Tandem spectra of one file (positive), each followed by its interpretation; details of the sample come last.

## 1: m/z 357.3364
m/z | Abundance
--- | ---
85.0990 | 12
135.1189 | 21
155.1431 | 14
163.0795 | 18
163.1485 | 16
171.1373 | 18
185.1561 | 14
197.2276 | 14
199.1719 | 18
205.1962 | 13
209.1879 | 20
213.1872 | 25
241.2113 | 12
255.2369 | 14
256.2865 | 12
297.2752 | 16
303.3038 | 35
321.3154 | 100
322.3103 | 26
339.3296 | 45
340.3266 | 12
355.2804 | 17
Composition C22H45O3+; not identified further. tR 457 s.
Annotated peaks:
  155.1431 C10H19O+
  163.1485 C12H19+
  171.1373 C10H19O2+
  197.2276 C14H29+
  213.1872 C13H25O2+
  297.2752 C19H37O2+ (C3H8O lost)
  303.3038 C22H39+ (3 H2O lost)
  321.3154 C22H41O+ (2 H2O lost)
  339.3296 C22H43O2+ (H2O lost)

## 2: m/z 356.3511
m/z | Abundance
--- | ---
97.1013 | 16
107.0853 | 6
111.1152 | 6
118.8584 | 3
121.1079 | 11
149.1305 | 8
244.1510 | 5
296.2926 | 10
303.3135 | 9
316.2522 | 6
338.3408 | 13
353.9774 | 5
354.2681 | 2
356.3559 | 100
Composition C22H46NO2+; not identified further. tR 504 s.
Ranked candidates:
  Phytyl acetate, CC(=O)OCC=C(C)CCCC(C)CCCC(C)CCCC(C)C as [M+NH4]+ (28%)
  22-aminodocosanoic acid, NCCCCCCCCCCCCCCCCCCCCCC(=O)O as [M+H]+ (13%)
  N-butyl-12-hydroxyoctadecanamide, CCCCCCC(O)CCCCCCCCCCC(=O)NCCCC as [M+H]+ (4%)
  none of these (55%)
Annotated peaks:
  97.1013 C7H13+
  107.0853 C8H11+
  111.1152 C8H15+
  296.2926 C19H38NO+ (C3H8O lost)
  338.3408 C22H44NO+ (H2O lost)
  356.3559 precursor

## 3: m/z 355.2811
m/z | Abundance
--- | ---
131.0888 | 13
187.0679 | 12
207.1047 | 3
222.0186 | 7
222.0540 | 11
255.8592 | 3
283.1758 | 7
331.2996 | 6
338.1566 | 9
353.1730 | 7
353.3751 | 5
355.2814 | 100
Unassigned. tR 533 s.

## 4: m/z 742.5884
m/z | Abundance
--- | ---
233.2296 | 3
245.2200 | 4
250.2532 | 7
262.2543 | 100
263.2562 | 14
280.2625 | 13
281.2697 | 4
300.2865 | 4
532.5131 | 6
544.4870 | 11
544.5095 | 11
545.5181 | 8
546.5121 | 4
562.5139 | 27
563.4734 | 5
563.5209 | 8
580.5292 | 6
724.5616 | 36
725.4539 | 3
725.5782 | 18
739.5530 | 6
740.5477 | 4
Likely formula C42H79NO9 ([M+H]+, ion C42H80NO9+). tR 535 s.
Annotated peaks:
  250.2532 C17H32N+
  262.2543 C18H32N+
  280.2625 C18H34NO+
  300.2865 C18H38NO2+
  532.5131 C35H66NO2+
  544.5095 C36H66NO2+
  545.5181 C33H69O5+
  546.5121 C32H68NO5+
  562.5139 C36H68NO3+
  563.5209 C40H67O+
  580.5292 C36H70NO4+

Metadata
Source given for the study: environmental samples
Acquired on: maXis
Treatment: cadaver decomposition
Setting: semi-arid steppe facility
Material: soil swab near human cadaver
Method: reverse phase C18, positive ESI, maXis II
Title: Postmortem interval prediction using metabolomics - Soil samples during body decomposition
